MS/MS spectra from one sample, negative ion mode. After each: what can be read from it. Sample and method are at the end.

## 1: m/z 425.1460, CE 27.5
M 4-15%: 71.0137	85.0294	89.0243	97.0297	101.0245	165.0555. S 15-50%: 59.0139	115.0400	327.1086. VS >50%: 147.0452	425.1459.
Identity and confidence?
Likely formula C20H26O10 ([M-H]-, ion C20H25O10-). Confidence 0.99.

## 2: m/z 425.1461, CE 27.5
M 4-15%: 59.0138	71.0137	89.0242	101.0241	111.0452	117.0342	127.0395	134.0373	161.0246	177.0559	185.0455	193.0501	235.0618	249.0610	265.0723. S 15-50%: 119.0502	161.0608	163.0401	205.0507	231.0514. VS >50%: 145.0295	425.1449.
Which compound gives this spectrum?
Likely formula C20H26O10 ([M-H]-, ion C20H25O10-). Confidence 0.92.

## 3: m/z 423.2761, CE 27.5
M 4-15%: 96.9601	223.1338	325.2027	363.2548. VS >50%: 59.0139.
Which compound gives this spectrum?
Composition C24H39O6-; not identified further. Confidence 0.98.

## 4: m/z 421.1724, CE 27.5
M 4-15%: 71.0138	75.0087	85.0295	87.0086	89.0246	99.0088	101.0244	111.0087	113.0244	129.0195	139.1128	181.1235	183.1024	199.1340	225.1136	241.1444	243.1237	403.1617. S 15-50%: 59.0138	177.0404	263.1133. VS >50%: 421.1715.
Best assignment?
Likely formula C18H30O11 ([M-H]-, ion C18H29O11-). Confidence 0.95.

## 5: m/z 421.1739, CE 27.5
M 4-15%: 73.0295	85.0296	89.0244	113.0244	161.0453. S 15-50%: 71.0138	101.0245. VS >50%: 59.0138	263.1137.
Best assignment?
Assigned ions: 263.1137 C11H19O7-, 101.0245 C4H5O3-, 71.0138 C3H3O2-, 59.0138 C2H3O2-. Composition C18H29O11-; not identified further. Confidence 0.95.

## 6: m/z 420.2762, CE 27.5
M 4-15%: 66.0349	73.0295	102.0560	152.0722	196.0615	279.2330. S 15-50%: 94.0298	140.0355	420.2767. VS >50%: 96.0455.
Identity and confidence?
Formula C24H39NO5 ([M-H]-), rings plus double bonds: 6. No structure assigned.

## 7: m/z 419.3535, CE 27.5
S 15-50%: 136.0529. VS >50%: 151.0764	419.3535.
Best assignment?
Likely formula C27H48O3 ([M-H]-, ion C27H47O3-). Confidence 0.97.
Ranked candidates for C27H48O3 [M-H]-: Cc1cc(O)cc(CCC(C)(O)CCCC(C)CCCC(C)CCCC(C)C)c1O, p=0.35 | Cc1cc(CCC(C)(O)CCCC(C)CCCC(C)CCCC(C)C)cc(O)c1O, p=0.05 | Cc1cc(O)c(CCC(C)(O)CCCC(C)CCCC(C)CCCC(C)C)cc1O (in silico), p=0.03 | not listed, p=0.57

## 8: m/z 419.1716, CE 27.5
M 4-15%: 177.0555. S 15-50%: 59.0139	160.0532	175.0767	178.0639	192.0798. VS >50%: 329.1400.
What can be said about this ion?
Formula C22H28O8 ([M-H]-), rings plus double bonds: 9. No structure assigned.

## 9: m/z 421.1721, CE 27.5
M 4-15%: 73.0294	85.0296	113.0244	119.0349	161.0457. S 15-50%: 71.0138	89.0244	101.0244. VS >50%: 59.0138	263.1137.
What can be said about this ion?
Fragment formulas: 263.1137 C11H19O7-, 101.0244 C4H5O3-, 71.0138 C3H3O2-, 59.0138 C2H3O2-. Composition C18H29O11-; not identified further. Confidence 0.95.

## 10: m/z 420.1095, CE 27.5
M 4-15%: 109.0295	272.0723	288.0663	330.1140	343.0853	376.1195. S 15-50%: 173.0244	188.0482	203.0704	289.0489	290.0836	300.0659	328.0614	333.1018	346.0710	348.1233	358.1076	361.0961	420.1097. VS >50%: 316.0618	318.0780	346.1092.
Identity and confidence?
Composition C23H18NO7-; not identified further. Confidence 0.98.

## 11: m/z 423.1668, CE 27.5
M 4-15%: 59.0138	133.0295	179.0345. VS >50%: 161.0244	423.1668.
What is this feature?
Main product ions: 161.0244 C9H5O3-, 133.0295 C8H5O2-. Likely formula C21H28O9 ([M-H]-, ion C21H27O9-). Confidence 0.99.

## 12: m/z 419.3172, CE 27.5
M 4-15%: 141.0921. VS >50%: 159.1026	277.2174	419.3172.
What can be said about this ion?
Likely formula C26H44O4 ([M-H]-, ion C26H43O4-). Confidence 0.99.

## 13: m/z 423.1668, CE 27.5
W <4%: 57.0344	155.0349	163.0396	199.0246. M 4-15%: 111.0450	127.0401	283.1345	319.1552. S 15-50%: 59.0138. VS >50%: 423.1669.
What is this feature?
Likely formula C21H28O9 ([M-H]-, ion C21H27O9-). Confidence 0.71.

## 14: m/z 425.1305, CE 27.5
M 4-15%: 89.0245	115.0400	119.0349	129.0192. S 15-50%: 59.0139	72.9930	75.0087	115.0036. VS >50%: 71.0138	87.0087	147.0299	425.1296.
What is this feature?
Assigned ions: 147.0299 C5H7O5-, 87.0087 C3H3O3-, 71.0138 C3H3O2-. Composition C16H25O13-; not identified further. Confidence 0.94.

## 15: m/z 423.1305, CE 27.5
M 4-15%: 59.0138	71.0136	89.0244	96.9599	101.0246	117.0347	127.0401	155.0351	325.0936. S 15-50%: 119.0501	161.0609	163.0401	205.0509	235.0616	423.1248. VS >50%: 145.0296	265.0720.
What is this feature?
Assigned ions: 265.0720 C13H13O6-, 205.0509 C11H9O4-, 163.0401 C9H7O3-, 161.0609 C10H9O2-, 145.0296 C9H5O2-, 119.0501 C8H7O-. Likely formula C20H24O10 ([M-H]-, ion C20H23O10-). Class: Cinnamic acids and derivatives. Confidence 0.98.

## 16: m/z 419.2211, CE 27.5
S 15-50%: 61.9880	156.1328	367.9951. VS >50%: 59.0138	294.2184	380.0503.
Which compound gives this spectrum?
Unknown.

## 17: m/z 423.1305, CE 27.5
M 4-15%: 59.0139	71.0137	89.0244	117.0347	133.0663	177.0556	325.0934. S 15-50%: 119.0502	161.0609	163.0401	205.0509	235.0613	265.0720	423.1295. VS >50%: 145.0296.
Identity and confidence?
Likely formula C20H24O10 ([M-H]-, ion C20H23O10-). Confidence 0.98.

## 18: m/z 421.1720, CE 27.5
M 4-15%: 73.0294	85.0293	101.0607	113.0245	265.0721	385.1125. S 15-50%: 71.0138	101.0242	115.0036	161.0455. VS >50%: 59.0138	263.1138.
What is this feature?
Fragments: 263.1138 C11H19O7-, 161.0455 C6H9O5-, 115.0036 C4H3O4-, 101.0242 C4H5O3-, 71.0138 C3H3O2-, 59.0138 C2H3O2-. Composition C18H29O11-; not identified further. Confidence 0.95.

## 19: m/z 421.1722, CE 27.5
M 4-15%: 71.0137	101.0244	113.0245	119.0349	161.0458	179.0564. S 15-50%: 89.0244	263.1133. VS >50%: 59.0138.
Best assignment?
Composition C18H29O11-; not identified further. Confidence 0.95.

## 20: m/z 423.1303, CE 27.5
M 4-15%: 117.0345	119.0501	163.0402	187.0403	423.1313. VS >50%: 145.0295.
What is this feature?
Fragment formulas: 163.0402 C9H7O3-, 145.0295 C9H5O2-. Likely formula C20H24O10 ([M-H]-, ion C20H23O10-). Confidence 0.96.

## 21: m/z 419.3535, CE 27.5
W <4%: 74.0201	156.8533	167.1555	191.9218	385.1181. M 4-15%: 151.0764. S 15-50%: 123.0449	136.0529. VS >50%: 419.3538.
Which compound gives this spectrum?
Likely formula C27H48O3 ([M-H]-, ion C27H47O3-). Confidence 0.94.
Ranked candidates for C27H48O3 [M-H]-: Cc1cc(O)cc(CCC(C)(O)CCCC(C)CCCC(C)CCCC(C)C)c1O, p=0.20 | Cc1cc(CCC(C)(O)CCCC(C)CCCC(C)CCCC(C)C)cc(O)c1O, p=0.06 | Cc1cc(O)c(O)cc1CCC(C)(O)CCCC(C)CCCC(C)CCCC(C)C, p=0.05 | Cc1cc(O)c(CCC(C)(O)CCCC(C)CCCC(C)CCCC(C)C)cc1O (in silico), p=0.03 | not listed, p=0.66

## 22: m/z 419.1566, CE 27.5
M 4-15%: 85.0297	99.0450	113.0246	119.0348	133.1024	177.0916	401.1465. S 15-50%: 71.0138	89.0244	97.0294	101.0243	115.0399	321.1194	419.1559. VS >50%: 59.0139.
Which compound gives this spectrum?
Peaks explained: 115.0399 C5H7O3-, 89.0244 C3H5O3-, 71.0138 C3H3O2-, 59.0139 C2H3O2-. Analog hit: a known compound | CC1=C(COC2OC(CO)C(O)C(O)C2O)C(C(CO)C(=O)O)CC1 | [M-H]- | delta +58.0055 | +C2H2O2. So [M-H]- of C18H28O11. The scaffold is a hypothesis. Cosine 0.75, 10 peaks.

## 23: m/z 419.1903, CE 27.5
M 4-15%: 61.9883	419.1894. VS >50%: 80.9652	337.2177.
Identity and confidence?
No confident match or formula.

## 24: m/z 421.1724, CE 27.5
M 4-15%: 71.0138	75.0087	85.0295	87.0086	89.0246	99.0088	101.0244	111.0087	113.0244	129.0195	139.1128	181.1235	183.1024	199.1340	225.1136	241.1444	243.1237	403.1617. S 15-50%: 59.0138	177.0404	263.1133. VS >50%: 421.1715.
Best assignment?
Main product ions: 177.0404 C6H9O6-, 59.0138 C2H3O2-. Likely formula C18H30O11 ([M-H]-, ion C18H29O11-). Confidence 0.95.

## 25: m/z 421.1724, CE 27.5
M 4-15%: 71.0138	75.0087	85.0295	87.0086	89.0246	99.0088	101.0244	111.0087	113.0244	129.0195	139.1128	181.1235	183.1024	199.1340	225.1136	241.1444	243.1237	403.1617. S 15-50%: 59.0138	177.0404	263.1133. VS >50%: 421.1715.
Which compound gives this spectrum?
Likely formula C18H30O11 ([M-H]-, ion C18H29O11-). Confidence 0.95.

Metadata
Study organism: Coptis chinensis
Instrument: Q Exactive
Data set: Reference metabolome of Coptis chinensis, several tissues, redundant spectra removed
